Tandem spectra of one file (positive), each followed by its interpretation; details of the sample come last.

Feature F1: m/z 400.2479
(79.054 9) "C6H7+";(81.070 15) "C6H9+";(84.044 15) "C4H6NO+";(93.070 9) "C7H9+";(95.085 11) "C7H11+";(105.070 23) "C8H9+";(107.085 22) "C8H11+";(109.101 10) "C8H13+";(119.085 10) "C9H11+";(121.101 8);(133.101 8) "C10H13+";(145.101 34) "C11H13+";(159.117 15) "C12H15+";(178.086 16) "C10H12NO2+";(182.081 9) "C9H12NO3+";(188.055 11);(196.097 39) "C10H14NO3+";(200.092 10);(201.164 100) "C15H21+ loss of C9H13NO4";(202.167 11);(382.236 18);(400.246 34) "C24H34NO4+ (precursor)"
-> Level 2: Altersetin | C24H33NO4 | [M+H]+ | CC=CC=CC1C=CC2CC(C)CCC2C1(C)C(O)=C1C(=O)C(C(C)O)N=C1O The spectrum does not separate it from CC=CC=CC1C=CC2CC(C)CCC2C1(C)C(=O)c1c(O)[nH]c(C(C)O)c1O. Compound class: Pyrrolines. Eluted at 525 s.

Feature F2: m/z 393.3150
(57.070 22) "C4H9+";(69.070 96) "C5H9+";(81.070 15) "C6H9+";(83.086 33) "C6H11+";(95.085 16) "C7H11+";(109.101 16) "C8H13+";(149.023 20);(157.101 17) "C12H13+";(173.096 12) "C12H13O+";(175.112 16) "C12H15O+";(182.118 14);(196.097 12);(209.132 11) "C16H17+ loss of C12H24O";(249.164 38) "C19H21+ loss of C9H20O";(250.170 14);(251.179 25) "C19H23+ loss of C9H18O";(267.174 21) "C19H23O+ loss of C9H18";(268.182 19) "C19H24O+•";(291.210 13) "C22H27+ loss of C6H14O";(375.304 74) "C28H39+ loss of H2O";(376.308 13);(393.313 100) "C28H41O+ (precursor)"
-> Ion formula C28H41O+; adduct and structure open. Class: Steroids and steroid derivatives. Eluted at 521 s.

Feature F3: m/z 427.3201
(57.070 17) "C4H9+";(69.070 100) "C5H9+";(81.070 94) "C6H9+";(83.085 33) "C6H11+";(95.085 21) "C7H11+";(97.065 15);(107.086 16) "C8H11+";(109.101 19) "C8H13+";(119.085 9) "C9H11+";(121.101 9);(123.117 12) "C9H15+";(125.132 10);(133.101 11) "C10H13+";(135.117 9) "C10H15+";(189.091 37) "C12H13O2+";(267.174 12) "C19H23O+ loss of C9H20O2";(285.185 20);(349.252 10);(367.262 11);(409.310 34) "C28H41O2+ loss of H2O";(409.351 11);(427.322 27) "C28H43O3+ (precursor)"
-> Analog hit: Ergosterol peroxide | CC(C)C(C)C=CC(C)C1CCC2C1(C)CCC1C23C=CC2(CC(O)CCC12C)OO3 | [M+H]+ | delta -2.0157 | -H2. Ion C28H43O3+, neutral C28H42O3. The scaffold is a hypothesis. Eluted at 522 s.

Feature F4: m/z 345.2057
(81.070 18) "C6H9+";(87.044 63) "C4H7O2+";(95.049 39) "C6H7O+";(95.085 19) "C7H11+";(107.085 19) "C8H11+";(109.101 76) "C8H13+";(115.039 29) "C5H7O3+";(121.101 23);(123.044 39) "C7H7O2+";(145.101 77) "C11H13+";(147.117 25) "C11H15+ loss of C10H14O4";(155.070 24) "C8H11O3+ loss of C13H18O";(157.101 20) "C12H13+ loss of C9H16O4";(187.148 100) "C14H19+ loss of C7H10O4";(189.164 17) "C14H21+ loss of C7H8O4";(225.128 19) "C16H17O+ loss of C5H12O3";(271.133 24) "C17H19O3+ loss of C4H10O";(289.143 29) "C17H21O4+ loss of C4H8";(295.205 18);(309.185 38) "C21H25O2+ loss of 2 H2O";(327.195 54) "C21H27O3+ loss of H2O";(345.206 76) "C21H29O4+ (precursor)"
-> Ion formula C21H29O4+; adduct and structure open. Eluted at 524 s.

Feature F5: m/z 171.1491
(55.055 3) "C4H7+ loss of C5H12N2O";(57.070 2);(67.054 2);(69.070 2);(72.044 32) "C3H6NO+ loss of C6H13N";(81.070 2);(83.085 9) "C6H11+ loss of C3H8N2O";(84.044 8) "C4H6NO+ loss of C5H13N";(89.071 60) "C3H9N2O+ loss of C6H10";(100.112 4) "C6H14N+ loss of C3H5NO";(102.018 2);(107.085 3) "C8H11+ loss of CH8N2O";(109.101 3) "C8H13+ loss of CH6N2O";(111.044 2);(111.080 2);(125.060 2);(125.096 2);(130.050 15);(143.085 3);(153.055 2);(153.091 4);(171.149 100) "C9H19N2O+ (precursor)"
-> C9H19N2O+; most likely C9H18N2O as [M+H]+. No structure assigned. Eluted at 524 s.
Possible structures for C9H18N2O [M+H]+ (probability): 3-Cyclohexyl-1,1-dimethylurea, CN(C)C(=O)NC1CCCCC1: 0.14; other: 0.86

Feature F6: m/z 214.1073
(57.070 10) "C4H9+ loss of C6H7NO4";(69.070 2);(85.065 7) "C5H9O+ loss of C5H7NO3";(86.096 6) "C5H12N+ loss of C5H4O4";(88.076 2);(95.086 2);(102.018 2);(112.076 2);(129.091 3);(140.034 4) "C6H6NO3+ loss of C4H10O";(154.086 2);(172.097 100) "C8H14NO3+ loss of C2H2O";(173.100 4);(196.097 6) "C10H14NO3+ loss of H2O";(214.107 43) "C10H16NO4+ (precursor)"
-> Ion formula C10H16NO4+; adduct and structure open. Eluted at 521 s.

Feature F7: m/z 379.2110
(57.070 22) "C4H9+";(69.070 100) "C5H9+";(81.070 39) "C6H9+";(83.086 34) "C6H11+";(87.044 46) "C4H7O2+";(95.086 32) "C7H11+";(107.085 22) "C8H11+";(115.039 23) "C5H7O3+";(119.085 54) "C9H11+";(121.101 25);(133.101 24) "C10H13+";(145.101 33) "C11H13+";(147.117 28) "C11H15+";(157.101 22) "C12H13+";(159.117 41) "C12H15+";(161.096 28) "C11H13O+";(189.006 22);(221.153 28) "C14H21O2+ loss of C7H10O4";(229.159 34) "C16H21O+ loss of C5H10O5";(315.195 22) "C20H27O3+ loss of CH2O2 + H2O";(325.179 26) "C21H25O3+ loss of 3 H2O";(343.190 40) "C21H27O4+ loss of 2 H2O"
-> Ion formula C21H31O6+; adduct and structure open. Eluted at 518 s.

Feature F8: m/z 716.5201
(57.070 4) "C4H9+";(67.054 3);(69.070 3);(71.086 3);(81.070 5) "C6H9+";(83.085 3);(85.101 2);(95.085 6) "C7H11+";(109.101 3);(282.279 11) "C18H36NO+";(306.279 100) "C20H36NO+";(307.282 11);(313.273 15) "C19H37O3+";(337.273 3);(575.503 11) "C37H67O4+ loss of C2H8NO4P";(576.507 3)
-> Lipid PE 34:2 (C39H74NO8P, [M+H]+); chains and positions are not fixed. Eluted at 521 s.

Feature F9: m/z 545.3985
(57.070 10) "C4H9+";(71.086 10) "C5H11+";(72.044 17) "C3H6NO+";(78.037 11) "C2H8NS+";(81.070 7) "C6H9+";(95.086 11) "C7H11+";(97.101 8) "C7H13+";(102.037 19) "C4H8NS+";(109.101 7) "C8H13+";(114.037 9) "C5H8NS+";(131.064 16) "C5H11N2S+";(132.048 22) "C5H10NOS+";(149.074 94) "C5H13N2OS+";(261.127 17);(267.268 13) "C18H35O+";(296.295 7) "C19H38NO+";(338.305 67) "C21H40NO2+";(339.309 7);(415.335 100) "C23H47N2O2S+ loss of C6H10O3";(416.338 12);(527.388 46) "C29H55N2O4S+ loss of H2O";(528.391 8)
-> C29H57N2O5S+; most likely C29H56N2O5S as [M+H]+. No structure assigned. Class: Fatty Acyls. Eluted at 523 s.
Possible structures for C29H56N2O5S [M+H]+ (probability): CCCCCCCCCCCCCCCCCC(=O)SCCNC(=O)CCNC(=O)C(O)C(C)(C)CO (in silico): 0.21; other: 0.79

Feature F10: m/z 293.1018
(57.070 4);(67.054 5);(69.070 10);(81.070 11);(83.085 12);(95.085 12);(97.101 11);(109.101 9);(111.117 5);(121.101 5);(123.117 4);(135.117 6);(201.091 7) "C13H13O2+ loss of C2H4O4";(213.091 6) "C14H13O2+ loss of CH4O4";(229.086 23) "C14H13O3+ loss of CH2O2 + H2O";(231.101 4) "C14H15O3+ loss of CH2O3";(239.070 7) "C15H11O3+ loss of 3 H2O";(257.081 100) "C15H13O4+ loss of 2 H2O";(258.084 8);(275.091 33) "C15H15O5+ loss of H2O";(275.273 8);(293.102 5) "C15H17O6+ (precursor)"
-> Formula C15H16O6, ion [M+H]+. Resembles Altenuene (COc1cc(O)c2c(c1)C1=CC(O)C(O)CC1(C)OC2=O) but not peak for peak; possibly an isomer. Eluted at 518 s.

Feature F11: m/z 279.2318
(67.054 73) "C5H7+";(69.070 13) "C5H9+";(81.070 100) "C6H9+ loss of C12H22O2";(83.085 10) "C6H11+ loss of C12H20O2";(93.070 13) "C7H9+ loss of C11H22O2";(95.085 95) "C7H11+ loss of C11H20O2";(99.080 8) "C6H11O+ loss of C12H20O";(107.085 12) "C8H11+ loss of C10H20O2";(109.101 49) "C8H13+ loss of C10H18O2";(121.101 13);(123.117 33) "C9H15+ loss of C9H16O2";(135.117 10) "C10H15+ loss of C8H16O2";(137.133 18) "C10H17+ loss of C8H14O2";(147.117 8) "C11H15+ loss of C7H16O2";(149.023 14);(149.132 8) "C11H17+ loss of C7H14O2";(173.132 10);(217.086 8);(219.065 25);(243.065 11);(261.076 9);(279.232 49) "C18H31O2+ (precursor)"
-> Ion formula C18H31O2+; adduct and structure open. Eluted at 526 s.

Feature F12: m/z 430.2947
(161.132 11) "C12H17+";(163.148 7) "C12H19+";(170.117 30) "C9H16NO2+ (piece *c1c(O)c(C(C)CC)n(C)c1O)";(182.118 26) "C10H16NO2+";(196.097 8) "C10H14NO3+ (piece *C(=O)c1c(O)c(C(C)CC)n(C)c1O)";(196.133 6) "C11H18NO2+";(213.164 5) "C16H21+";(214.107 100) "C10H16NO4+";(215.111 6);(217.195 4) "C16H25+";(225.164 5) "C17H21+";(243.174 4) "C17H23O+ loss of C9H17NO3";(261.185 4) "C17H25O2+ (piece *C(=O)C1C2C(C)CC(C)CC2C=CC1C1(C)OC1C)";(316.227 8) "C20H30NO2+ loss of C6H10O2";(340.227 11) "C22H30NO2+ loss of C4H10O2";(358.237 12) "C22H32NO3+ (piece *C1C=CC2CC(C)CC(C)C2C1C(=O)c1c(O)c(C(C)CC)n(C)c1O)";(384.290 5) "C25H38NO2+ loss of CH2O2";(388.284 6) "C24H38NO3+ loss of C2H2O";(394.274 16) "C26H36NO2+ loss of 2 H2O";(412.284 83) "C26H38NO3+ loss of H2O";(413.288 15);(430.294 13) "C26H40NO4+ (precursor)"
-> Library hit: CCC(C)c1c(O)c(C(=O)C2C3C(C)CC(C)CC3C=CC2C2(C)OC2C)c(O)n1C; C26H39NO4; [M+H]+. Eluted at 522 s.

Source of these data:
Organism or sample type: Alternaria
Mass spectrometer: Q Exactive
Method: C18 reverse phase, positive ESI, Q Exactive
Extract: ethyl acetate
Time: 3 weeks
Material: fungal culture extract
Dataset: Chemical and Genetic Fungal Diversity
Accession: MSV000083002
